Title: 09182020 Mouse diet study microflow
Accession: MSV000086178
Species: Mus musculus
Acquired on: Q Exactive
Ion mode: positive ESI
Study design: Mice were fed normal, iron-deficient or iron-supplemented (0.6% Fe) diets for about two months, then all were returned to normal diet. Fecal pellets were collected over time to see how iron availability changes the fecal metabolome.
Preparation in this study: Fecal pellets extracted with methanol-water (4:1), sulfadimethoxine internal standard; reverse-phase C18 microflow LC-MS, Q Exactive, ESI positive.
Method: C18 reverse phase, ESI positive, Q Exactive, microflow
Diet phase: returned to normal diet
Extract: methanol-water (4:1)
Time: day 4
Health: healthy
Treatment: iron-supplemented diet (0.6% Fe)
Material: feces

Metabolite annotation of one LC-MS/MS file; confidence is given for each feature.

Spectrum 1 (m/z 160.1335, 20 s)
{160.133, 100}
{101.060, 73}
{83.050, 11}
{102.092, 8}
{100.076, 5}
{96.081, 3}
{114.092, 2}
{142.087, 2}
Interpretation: The ion is C8H18NO2+. Confidence 1.00.
Peaks: 83.050 C5H7O+ | 100.076 C5H10NO+ | 101.060 C5H9O2+ | 102.092 C5H12NO+ | 160.133 C8H18NO2+ precursor
Chance of each structure for C8H18NO2 [M]+: (2-hydroxy-4-oxopentyl)-trimethylazanium, CC(=O)CC(O)C[N+](C)(C)C, p=46% | other, p=54%

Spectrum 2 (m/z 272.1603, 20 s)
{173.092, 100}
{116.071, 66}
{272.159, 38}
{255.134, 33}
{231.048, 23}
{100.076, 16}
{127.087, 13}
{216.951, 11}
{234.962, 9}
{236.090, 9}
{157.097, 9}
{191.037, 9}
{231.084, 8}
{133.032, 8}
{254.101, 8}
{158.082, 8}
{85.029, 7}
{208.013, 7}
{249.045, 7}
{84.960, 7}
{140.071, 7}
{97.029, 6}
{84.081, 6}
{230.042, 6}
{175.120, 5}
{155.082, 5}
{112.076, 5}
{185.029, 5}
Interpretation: Likely formula C12H21N3O4 ([M+H]+, ion C12H22N3O4+). Class: Carboxylic acids and derivatives. Confidence 0.94.
Peaks: 84.081 C5H10N+ | 85.029 C4H5O2+ | 97.029 C5H5O2+ | 100.076 C5H10NO+ | 112.076 C6H10NO+ | 116.071 C5H10NO2+ | 127.087 C6H11N2O+ | 140.071 C7H10NO2+ | 155.082 C7H11N2O2+ | 157.097 C7H13N2O2+ | 158.082 C7H12NO3+ | 173.092 C7H13N2O3+ | 255.134 C12H19N2O4+ | 272.159 C12H22N3O4+ precursor

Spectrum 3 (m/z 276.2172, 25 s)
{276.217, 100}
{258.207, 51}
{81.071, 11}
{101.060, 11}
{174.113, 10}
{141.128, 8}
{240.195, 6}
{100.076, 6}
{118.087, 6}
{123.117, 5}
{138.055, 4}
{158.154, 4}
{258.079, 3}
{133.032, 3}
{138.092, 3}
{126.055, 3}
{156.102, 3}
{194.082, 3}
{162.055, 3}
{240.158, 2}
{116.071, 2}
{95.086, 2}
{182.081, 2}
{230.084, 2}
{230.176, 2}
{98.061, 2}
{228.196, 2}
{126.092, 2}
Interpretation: Likely formula C14H29NO4 ([M+H]+, ion C14H30NO4+). Confidence 0.91.
Peaks: 81.071 C6H9+ | 95.086 C7H11+ | 100.076 C5H10NO+ | 101.060 C5H9O2+ | 116.071 C5H10NO2+ | 118.087 C5H12NO2+ | 123.117 C9H15+ | 126.055 C6H8NO2+ | 138.092 C8H12NO+ | 141.128 C9H17O+ | 158.154 C9H20NO+ | 174.113 C8H16NO3+ | 230.176 C12H24NO3+ | 258.207 C14H28NO3+ | 276.217 C14H30NO4+ precursor

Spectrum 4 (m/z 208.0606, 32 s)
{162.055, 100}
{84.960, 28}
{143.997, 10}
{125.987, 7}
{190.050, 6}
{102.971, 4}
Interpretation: Likely formula C10H9NO4 ([M+H]+, ion C10H10NO4+). Class: Indoles and derivatives. Confidence 0.95.
Peaks: 162.055 C9H8NO2+ | 190.050 C10H8NO3+
Chance of each structure for C10H9NO4 [M+H]+: 2-(6-hydroxy-2-oxo-1,3-dihydroindol-3-yl)acetic acid, O=C(O)CC1C(=O)Nc2cc(O)ccc21, p=9% | 2-(7-hydroxy-2-oxo-1,3-dihydroindol-3-yl)acetic acid, O=C(O)CC1C(=O)Nc2c(O)cccc21, p=6% | 2-(5-hydroxy-2-oxo-1,3-dihydroindol-3-yl)acetic acid, O=C(O)CC1C(=O)Nc2ccc(O)cc21 (in silico), p=4% | 2-(5,6-dihydroxy-1H-indol-3-yl)acetic acid, O=C(O)Cc1c[nH]c2cc(O)c(O)cc12, p=3% | other, p=78%

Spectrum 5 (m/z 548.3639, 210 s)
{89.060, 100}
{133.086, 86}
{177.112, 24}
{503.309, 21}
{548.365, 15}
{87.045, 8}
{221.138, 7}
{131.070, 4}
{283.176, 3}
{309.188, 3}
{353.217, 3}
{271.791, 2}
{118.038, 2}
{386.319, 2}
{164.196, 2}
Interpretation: Likely formula C24H50O12 ([M+NH4]+, ion C24H54NO12+). Class: Organooxygen compounds. Confidence 0.94.
Peaks: 87.045 C4H7O2+ | 89.060 C4H9O2+ | 131.070 C6H11O3+ | 177.112 C8H17O4+ | 221.138 C10H21O5+ | 503.309 C22H47O12+ | 548.365 C24H54NO12+ precursor
Chance of each structure for C24H50O12 [M+NH4]+: CCOCCOCCOCCOCCOCCOCCOCCOCCOCCOCCOCCO (in silico), p=13% | other, p=87%

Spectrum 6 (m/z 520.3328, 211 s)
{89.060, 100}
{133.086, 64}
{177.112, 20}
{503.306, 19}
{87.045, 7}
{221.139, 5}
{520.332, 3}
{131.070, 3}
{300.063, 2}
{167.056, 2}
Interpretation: undecaethylene glycol, C22H46O12, [M+NH4]+, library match (level 2). SMILES OCCOCCOCCOCCOCCOCCOCCOCCOCCOCCOCCO. Class: Organic oxygen compounds > Organooxygen compounds.
Peaks: 87.045 C4H7O2+ | 89.060 C4H9O2+ (piece *CCOCCO) | 131.070 C6H11O3+ | 177.112 C8H17O4+ (piece *CCOCCOCCOCCO) | 221.139 C10H21O5+ (piece *CCOCCOCCOCCOCCO) | 503.306 C22H47O12+ | 520.332 C22H50NO12+ precursor

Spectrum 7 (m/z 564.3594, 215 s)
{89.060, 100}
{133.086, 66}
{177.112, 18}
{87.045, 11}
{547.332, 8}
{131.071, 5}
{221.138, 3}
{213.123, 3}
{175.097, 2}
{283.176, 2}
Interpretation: [M+NH4]+, C24H50O13, OCCOCCOCCOCCOCCOCCOCCOCCOCCOCCOCCOCCO, dodecaethylene glycol [level 2]. Belongs to Organooxygen compounds.
Peaks: 87.045 C4H7O2+ | 89.060 C4H9O2+ (piece *CCOCCO) | 131.071 C6H11O3+ | 175.097 C8H15O4+ | 177.112 C8H17O4+ (piece *CCOCCOCCOCCO) | 221.138 C10H21O5+ (piece *CCOCCOCCOCCOCCO) | 547.332 C24H51O13+

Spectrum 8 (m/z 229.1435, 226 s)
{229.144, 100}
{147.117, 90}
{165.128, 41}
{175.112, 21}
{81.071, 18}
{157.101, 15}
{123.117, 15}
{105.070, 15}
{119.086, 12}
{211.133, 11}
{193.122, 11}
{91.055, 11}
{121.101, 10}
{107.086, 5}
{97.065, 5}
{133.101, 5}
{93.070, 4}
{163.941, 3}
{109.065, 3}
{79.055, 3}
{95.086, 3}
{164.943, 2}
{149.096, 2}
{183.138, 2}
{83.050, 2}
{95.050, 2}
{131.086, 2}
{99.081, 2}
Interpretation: Tentative: FA 12:2;O2 (C12H20O4, [M+H]+). The places of the oxygens and of any double bond are not determined. Compound class: fatty acid.
Peaks: 79.055 C6H7+ | 81.071 C6H9+ | 83.050 C5H7O+ | 91.055 C7H7+ | 93.070 C7H9+ | 95.050 C6H7O+ | 95.086 C7H11+ | 97.065 C6H9O+ | 99.081 C6H11O+ | 105.070 C8H9+ | 107.086 C8H11+ | 109.065 C7H9O+ | 119.086 C9H11+ | 123.117 C9H15+ | 157.101 C12H13+ | 165.128 C11H17O+ | 175.112 C12H15O+ | 183.138 C11H19O2+ | 193.122 C12H17O2+ | 229.144 C12H21O4+ precursor

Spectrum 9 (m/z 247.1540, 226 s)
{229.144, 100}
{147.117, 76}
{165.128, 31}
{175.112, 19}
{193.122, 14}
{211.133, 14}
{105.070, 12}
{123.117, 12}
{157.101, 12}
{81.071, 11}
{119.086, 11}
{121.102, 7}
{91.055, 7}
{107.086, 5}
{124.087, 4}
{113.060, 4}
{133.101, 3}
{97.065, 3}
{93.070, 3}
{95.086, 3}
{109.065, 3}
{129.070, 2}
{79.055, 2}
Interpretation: Likely formula C12H22O5 ([M+H]+, ion C12H23O5+). Confidence 1.00.
Peaks: 81.071 C6H9+ | 91.055 C7H7+ | 105.070 C8H9+ | 107.086 C8H11+ | 119.086 C9H11+ | 123.117 C9H15+ | 157.101 C12H13+ | 165.128 C11H17O+ | 175.112 C12H15O+ | 193.122 C12H17O2+ | 211.133 C12H19O3+ | 229.144 C12H21O4+
Chance of each structure for C12H22O5 [M+H]+: 3-hydroxydodecanedioic acid, O=C(O)CCCCCCCCC(O)CC(=O)O, p=43% | 6-hydroxydodecanedioic acid, O=C(O)CCCCCC(O)CCCCC(=O)O, p=8% | 5-hydroxydodecanedioic acid, O=C(O)CCCCCCC(O)CCCC(=O)O, p=5% | other, p=44%

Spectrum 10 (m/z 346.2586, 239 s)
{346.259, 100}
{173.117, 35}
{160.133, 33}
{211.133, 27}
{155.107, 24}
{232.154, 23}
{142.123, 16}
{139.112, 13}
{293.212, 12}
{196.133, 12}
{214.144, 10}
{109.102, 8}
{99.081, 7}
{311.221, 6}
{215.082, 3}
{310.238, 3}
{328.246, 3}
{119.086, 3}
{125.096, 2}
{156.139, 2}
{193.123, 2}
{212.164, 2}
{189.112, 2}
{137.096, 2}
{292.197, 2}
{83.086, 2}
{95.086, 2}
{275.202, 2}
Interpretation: Likely formula C18H35NO5 ([M+H]+, ion C18H36NO5+). Confidence 0.89.
Peaks: 83.086 C6H11+ | 95.086 C7H11+ | 99.081 C6H11O+ | 109.102 C8H13+ | 119.086 C9H11+ | 125.096 C8H13O+ | 137.096 C9H13O+ | 139.112 C9H15O+ | 142.123 C8H16NO+ | 155.107 C9H15O2+ | 156.139 C9H18NO+ | 160.133 C8H18NO2+ | 173.117 C9H17O3+ | 189.112 C9H17O4+ | 212.164 C12H22NO2+ | 214.144 C11H20NO3+ | 232.154 C11H22NO4+ | 275.202 C18H27O2+ | 293.212 C18H29O3+ | 310.238 C18H32NO3+ | 346.259 C18H36NO5+ precursor

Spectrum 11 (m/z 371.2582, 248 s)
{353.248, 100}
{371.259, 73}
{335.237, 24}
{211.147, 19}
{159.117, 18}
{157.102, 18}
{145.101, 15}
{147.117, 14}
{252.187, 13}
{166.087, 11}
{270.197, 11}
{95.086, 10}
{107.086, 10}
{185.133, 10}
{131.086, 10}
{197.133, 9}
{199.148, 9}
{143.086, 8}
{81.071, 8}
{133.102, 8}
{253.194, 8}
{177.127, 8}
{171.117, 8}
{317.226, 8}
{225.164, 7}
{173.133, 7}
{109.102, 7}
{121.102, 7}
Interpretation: The ion is C24H35O3+. Class: Steroids and steroid derivatives. Confidence 1.00.
Peaks: 81.071 C6H9+ | 95.086 C7H11+ | 107.086 C8H11+ | 109.102 C8H13+ | 131.086 C10H11+ | 143.086 C11H11+ | 145.101 C11H13+ | 157.102 C12H13+ | 159.117 C12H15+ | 171.117 C13H15+ | 173.133 C13H17+ | 185.133 C14H17+ | 197.133 C15H17+ | 199.148 C15H19+ | 225.164 C17H21+ | 252.187 C19H24+• | 335.237 C24H31O+ | 353.248 C24H33O2+ | 371.259 C24H35O3+ precursor

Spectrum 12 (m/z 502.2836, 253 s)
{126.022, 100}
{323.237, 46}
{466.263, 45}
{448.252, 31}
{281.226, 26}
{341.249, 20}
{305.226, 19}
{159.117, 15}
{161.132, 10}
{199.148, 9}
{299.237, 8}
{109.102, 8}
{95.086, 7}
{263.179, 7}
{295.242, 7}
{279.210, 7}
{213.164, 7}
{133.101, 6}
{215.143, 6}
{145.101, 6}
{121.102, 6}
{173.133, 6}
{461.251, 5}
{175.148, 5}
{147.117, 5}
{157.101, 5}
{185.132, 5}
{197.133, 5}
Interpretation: Likely formula C25H43NO7S ([M+H]+, ion C25H44NO7S+). Class: Steroids and steroid derivatives. Confidence 0.94.
Peaks: 95.086 C7H11+ | 109.102 C8H13+ | 126.022 C2H8NO3S+ | 145.101 C11H13+ | 157.101 C12H13+ | 159.117 C12H15+ | 161.132 C12H17+ | 173.133 C13H17+ | 175.148 C13H19+ | 197.133 C15H17+ | 199.148 C15H19+ | 213.164 C16H21+ | 215.143 C15H19O+ | 295.242 C22H31+ | 299.237 C21H31O+ | 305.226 C23H29+ | 323.237 C23H31O+ | 341.249 C23H33O2+ | 448.252 C25H38NO4S+ | 466.263 C25H40NO5S+
Chance of each structure for C25H43NO7S [M+H]+: CC(CC(=O)NCCS(=O)(=O)O)C1CCC2C3C(O)C(O)C4CC(O)CCC4(C)C3CCC12C (in silico), p=13% | CC(CC(=O)NCCS(=O)(=O)O)C1CCC2C3C(O)CC4CC(O)CCC4(C)C3CC(O)C12C, p=6% | CC12CCC(O)CC1CC(O)C1C2CCC2(C)C(C(CO)CC(=O)NCCS(=O)(=O)O)CCC12 (in silico), p=3% | other, p=78%

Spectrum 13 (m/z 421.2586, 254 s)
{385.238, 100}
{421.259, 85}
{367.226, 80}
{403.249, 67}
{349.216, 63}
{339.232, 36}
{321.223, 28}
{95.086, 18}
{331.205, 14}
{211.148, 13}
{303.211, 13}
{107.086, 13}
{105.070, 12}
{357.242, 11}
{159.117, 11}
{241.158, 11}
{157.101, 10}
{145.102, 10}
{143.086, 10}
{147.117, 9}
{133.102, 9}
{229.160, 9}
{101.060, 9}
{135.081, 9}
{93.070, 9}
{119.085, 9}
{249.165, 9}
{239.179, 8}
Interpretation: The ion is C24H37O6+. Class: Steroids and steroid derivatives. Confidence 1.00.
Peaks: 93.070 C7H9+ | 95.086 C7H11+ | 101.060 C5H9O2+ | 105.070 C8H9+ | 107.086 C8H11+ | 119.085 C9H11+ | 135.081 C9H11O+ | 143.086 C11H11+ | 145.102 C11H13+ | 157.101 C12H13+ | 159.117 C12H15+ | 211.148 C16H19+ | 229.160 C16H21O+ | 241.158 C17H21O+ | 303.211 C23H27+ | 321.223 C23H29O+ | 339.232 C23H31O2+ | 357.242 C23H33O3+ | 385.238 C24H33O4+ | 403.249 C24H35O5+ | 421.259 C24H37O6+ precursor

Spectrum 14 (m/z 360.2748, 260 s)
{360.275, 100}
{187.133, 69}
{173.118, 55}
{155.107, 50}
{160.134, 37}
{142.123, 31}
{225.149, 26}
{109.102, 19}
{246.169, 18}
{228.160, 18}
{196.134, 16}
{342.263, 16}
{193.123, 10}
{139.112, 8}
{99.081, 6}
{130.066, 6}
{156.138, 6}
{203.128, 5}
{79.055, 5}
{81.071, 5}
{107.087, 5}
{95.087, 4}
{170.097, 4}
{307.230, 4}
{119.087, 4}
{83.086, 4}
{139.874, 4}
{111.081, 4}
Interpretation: Likely formula C19H37NO5 ([M+H]+, ion C19H38NO5+). Class: Fatty Acyls. Confidence 0.87.
Peaks: 79.055 C6H7+ | 81.071 C6H9+ | 83.086 C6H11+ | 95.087 C7H11+ | 99.081 C6H11O+ | 107.087 C8H11+ | 109.102 C8H13+ | 111.081 C7H11O+ | 119.087 C9H11+ | 130.066 C9H8N+ | 139.112 C9H15O+ | 142.123 C8H16NO+ | 155.107 C9H15O2+ | 156.138 C9H18NO+ | 160.134 C8H18NO2+ | 170.097 C12H12N+ | 173.118 C9H17O3+ | 187.133 C10H19O3+ | 193.123 C12H17O2+ | 196.134 C11H18NO2+ | 203.128 C10H19O4+ | 228.160 C12H22NO3+ | 360.275 C19H38NO5+ precursor

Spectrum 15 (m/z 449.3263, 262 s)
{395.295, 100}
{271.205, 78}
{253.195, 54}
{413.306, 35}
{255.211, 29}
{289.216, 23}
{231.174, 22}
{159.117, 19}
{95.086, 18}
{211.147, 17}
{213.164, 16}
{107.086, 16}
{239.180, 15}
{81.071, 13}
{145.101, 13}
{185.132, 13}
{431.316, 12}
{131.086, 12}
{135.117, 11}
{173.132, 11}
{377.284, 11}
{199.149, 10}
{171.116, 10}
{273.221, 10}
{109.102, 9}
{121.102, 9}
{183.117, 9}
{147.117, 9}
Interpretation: The ion is C27H45O5+. Class: Steroids and steroid derivatives. Confidence 1.00.
Peaks: 81.071 C6H9+ | 95.086 C7H11+ | 107.086 C8H11+ | 109.102 C8H13+ | 131.086 C10H11+ | 145.101 C11H13+ | 159.117 C12H15+ | 171.116 C13H15+ | 173.132 C13H17+ | 183.117 C14H15+ | 185.132 C14H17+ | 199.149 C15H19+ | 213.164 C16H21+ | 231.174 C16H23O+ | 239.180 C18H23+ | 255.211 C19H27+ | 271.205 C19H27O+ | 273.221 C19H29O+ | 289.216 C19H29O2+ | 377.284 C27H37O+ | 395.295 C27H39O2+ | 413.306 C27H41O3+ | 431.316 C27H43O4+
Chance of each structure: CC(CCC(O)C(C)C1C(O)CC2C3C(O)CC4CC(O)CCC4(C)C3CCC21C)C(=O)O as [M+H-H2O]+, p=17% | CC(CCC(O)C(C)C1CCC2C3C(O)CC4CC(O)CCC4(C)C3CC(O)C12C)C(=O)O as [M+H-H2O]+, p=9% | CC1CCC(C(C)C2CCC3C4C(O)CC5CC(O)CCC5(C)C4CC(O)C23C)OC1=O as [M+H]+, p=3% | CC(CCC(O)C(C)C(=O)O)C1C(O)CC2C3C(O)CC4CC(O)CCC4(C)C3CCC21C as [M+H-H2O]+, p=3% | other, p=68%

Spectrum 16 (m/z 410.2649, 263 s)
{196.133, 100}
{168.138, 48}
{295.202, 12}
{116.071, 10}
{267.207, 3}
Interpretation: Likely formula C21H35N3O5 ([M+H]+, ion C21H36N3O5+). Class: Carboxylic acids and derivatives. Confidence 0.99.
Peaks: 116.071 C5H10NO2+ | 168.138 C10H18NO+ | 196.133 C11H18NO2+ | 295.202 C16H27N2O3+

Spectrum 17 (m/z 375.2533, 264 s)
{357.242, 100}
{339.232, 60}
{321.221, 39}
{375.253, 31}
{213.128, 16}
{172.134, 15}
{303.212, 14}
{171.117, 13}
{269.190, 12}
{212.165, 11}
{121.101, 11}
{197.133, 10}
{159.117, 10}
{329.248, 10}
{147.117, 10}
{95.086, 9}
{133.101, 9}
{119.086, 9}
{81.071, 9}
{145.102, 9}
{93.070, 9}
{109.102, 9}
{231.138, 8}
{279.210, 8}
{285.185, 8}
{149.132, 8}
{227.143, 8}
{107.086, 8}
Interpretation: The ion is C23H35O4+. Class: Steroids and steroid derivatives. Confidence 1.00.
Peaks: 81.071 C6H9+ | 93.070 C7H9+ | 95.086 C7H11+ | 107.086 C8H11+ | 109.102 C8H13+ | 119.086 C9H11+ | 145.102 C11H13+ | 149.132 C11H17+ | 159.117 C12H15+ | 171.117 C13H15+ | 197.133 C15H17+ | 213.128 C15H17O+ | 227.143 C16H19O+ | 231.138 C15H19O2+ | 269.190 C19H25O+ | 303.212 C23H27+ | 321.221 C23H29O+ | 329.248 C22H33O2+ | 339.232 C23H31O2+ | 357.242 C23H33O3+ | 375.253 C23H35O4+ precursor
Chance of each structure: CC(CC(=O)O)C1CCC2C3C(=O)CC4CC(=O)CCC4(C)C3CCC12C as [M+H]+, p=16% | CC(CC(=O)O)C1CCC2C3C(=O)CC4CC(O)CCC4(C)C3CC(O)C12C as [M+H-H2O]+, p=6% | other, p=78%

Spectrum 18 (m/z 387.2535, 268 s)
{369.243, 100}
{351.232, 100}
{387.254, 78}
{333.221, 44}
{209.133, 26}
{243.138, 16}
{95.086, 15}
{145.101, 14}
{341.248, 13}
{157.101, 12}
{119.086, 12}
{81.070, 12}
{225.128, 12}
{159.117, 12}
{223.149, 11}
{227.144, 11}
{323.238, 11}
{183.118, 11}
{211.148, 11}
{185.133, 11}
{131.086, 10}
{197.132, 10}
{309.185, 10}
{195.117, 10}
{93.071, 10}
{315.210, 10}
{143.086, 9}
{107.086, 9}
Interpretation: The ion is C24H35O4+. Class: Steroids and steroid derivatives. Confidence 1.00.
Peaks: 81.070 C6H9+ | 93.071 C7H9+ | 95.086 C7H11+ | 107.086 C8H11+ | 119.086 C9H11+ | 131.086 C10H11+ | 143.086 C11H11+ | 145.101 C11H13+ | 157.101 C12H13+ | 159.117 C12H15+ | 183.118 C14H15+ | 185.133 C14H17+ | 195.117 C15H15+ | 197.132 C15H17+ | 209.133 C16H17+ | 211.148 C16H19+ | 223.149 C17H19+ | 225.128 C16H17O+ | 227.144 C16H19O+ | 243.138 C16H19O2+ | 309.185 C21H25O2+ | 323.238 C23H31O+ | 333.221 C24H29O+ | 341.248 C23H33O2+ | 351.232 C24H31O2+ | 369.243 C24H33O3+ | 387.254 C24H35O4+ precursor

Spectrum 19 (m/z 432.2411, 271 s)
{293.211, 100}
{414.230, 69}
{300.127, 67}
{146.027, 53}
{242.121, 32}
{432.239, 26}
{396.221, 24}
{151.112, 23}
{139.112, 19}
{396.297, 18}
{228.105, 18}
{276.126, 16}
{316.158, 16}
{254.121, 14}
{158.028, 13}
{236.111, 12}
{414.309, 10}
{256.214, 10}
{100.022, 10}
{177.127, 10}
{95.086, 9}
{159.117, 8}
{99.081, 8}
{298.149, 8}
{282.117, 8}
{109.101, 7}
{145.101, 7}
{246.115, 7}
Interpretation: Likely formula C21H37NO6S ([M+H]+, ion C21H38NO6S+). Confidence 0.90.
Peaks: 95.086 C7H11+ | 99.081 C6H11O+ | 100.022 C4H6NS+ | 109.101 C8H13+ | 139.112 C9H15O+ | 145.101 C11H13+ | 146.027 C5H8NO2S+ | 151.112 C10H15O+ | 158.028 C6H8NO2S+ | 159.117 C12H15+ | 177.127 C12H17O+ | 228.105 C11H18NO2S+ | 236.111 C13H18NOS+ | 242.121 C12H20NO2S+ | 254.121 C13H20NO2S+ | 293.211 C18H29O3+ | 298.149 C15H24NO3S+ | 300.127 C14H22NO4S+ | 316.158 C15H26NO4S+ | 396.221 C21H34NO4S+ | 432.239 C21H38NO6S+ precursor

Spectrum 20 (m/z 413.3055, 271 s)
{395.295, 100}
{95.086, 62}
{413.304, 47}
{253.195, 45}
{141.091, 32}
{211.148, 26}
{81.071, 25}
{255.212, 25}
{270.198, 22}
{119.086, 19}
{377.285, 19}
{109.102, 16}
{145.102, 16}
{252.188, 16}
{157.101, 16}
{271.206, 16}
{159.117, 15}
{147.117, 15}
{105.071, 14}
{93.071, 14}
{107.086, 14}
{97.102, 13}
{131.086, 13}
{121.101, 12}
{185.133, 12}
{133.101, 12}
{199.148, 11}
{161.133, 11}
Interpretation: The ion is C27H41O3+. Class: Steroids and steroid derivatives. Possibly formed in the source. Confidence 1.00.
Peaks: 81.071 C6H9+ | 93.071 C7H9+ | 95.086 C7H11+ | 97.102 C7H13+ | 105.071 C8H9+ | 107.086 C8H11+ | 109.102 C8H13+ | 119.086 C9H11+ | 131.086 C10H11+ | 141.091 C8H13O2+ | 145.102 C11H13+ | 157.101 C12H13+ | 159.117 C12H15+ | 161.133 C12H17+ | 185.133 C14H17+ | 199.148 C15H19+ | 211.148 C16H19+ | 252.188 C19H24+• | 253.195 C19H25+ | 255.212 C19H27+ | 270.198 C19H26O+• | 271.206 C19H27O+ | 377.285 C27H37O+ | 395.295 C27H39O2+ | 413.304 C27H41O3+ precursor

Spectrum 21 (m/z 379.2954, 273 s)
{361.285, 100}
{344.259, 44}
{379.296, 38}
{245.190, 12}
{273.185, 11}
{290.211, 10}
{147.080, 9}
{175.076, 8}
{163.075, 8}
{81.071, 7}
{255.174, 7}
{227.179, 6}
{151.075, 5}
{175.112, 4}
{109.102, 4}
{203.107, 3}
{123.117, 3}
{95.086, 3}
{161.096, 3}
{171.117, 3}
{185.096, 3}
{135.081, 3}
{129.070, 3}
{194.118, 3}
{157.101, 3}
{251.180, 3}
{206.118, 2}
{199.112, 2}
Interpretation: Likely formula C22H38N2O3 ([M+H]+, ion C22H39N2O3+). Confidence 0.91.
Peaks: 81.071 C6H9+ | 147.080 C10H11O+ | 151.075 C9H11O2+ | 163.075 C10H11O2+ | 175.076 C11H11O2+ | 245.190 C17H25O+ | 290.211 C18H28NO2+ | 344.259 C22H34NO2+ | 361.285 C22H37N2O2+ | 379.296 C22H39N2O3+ precursor

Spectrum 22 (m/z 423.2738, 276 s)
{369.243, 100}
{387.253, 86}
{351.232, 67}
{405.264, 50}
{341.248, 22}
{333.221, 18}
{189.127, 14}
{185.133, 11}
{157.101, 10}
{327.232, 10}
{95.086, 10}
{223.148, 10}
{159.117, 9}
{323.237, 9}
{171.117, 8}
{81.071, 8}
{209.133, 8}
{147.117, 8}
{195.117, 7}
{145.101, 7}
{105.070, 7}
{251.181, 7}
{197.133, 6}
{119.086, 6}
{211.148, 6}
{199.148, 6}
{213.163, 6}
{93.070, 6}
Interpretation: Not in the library, but it fragments like 3a-7,12-diketo-cholanic-acid (CC(CCC(=O)O)C1CCC2C3C(=O)CC4CC(O)CCC4(C)C3CC(=O)C12C) offset by +18.0106 = +H2O. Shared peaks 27, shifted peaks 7. Ion formula C24H39O6+. Reads as water added: a hydrated form, or a less dehydrated ion of the same compound. The link is tentative.
Peaks: 93.070 C7H9+ | 95.086 C7H11+ | 105.070 C8H9+ | 119.086 C9H11+ | 145.101 C11H13+ | 157.101 C12H13+ | 159.117 C12H15+ | 171.117 C13H15+ | 185.133 C14H17+ | 189.127 C13H17O+ | 195.117 C15H15+ | 197.133 C15H17+ | 199.148 C15H19+ | 209.133 C16H17+ | 211.148 C16H19+ | 223.148 C17H19+ | 323.237 C23H31O+ | 333.221 C24H29O+ | 341.248 C23H33O2+ | 351.232 C24H31O2+ | 369.243 C24H33O3+ | 387.253 C24H35O4+ | 405.264 C24H37O5+
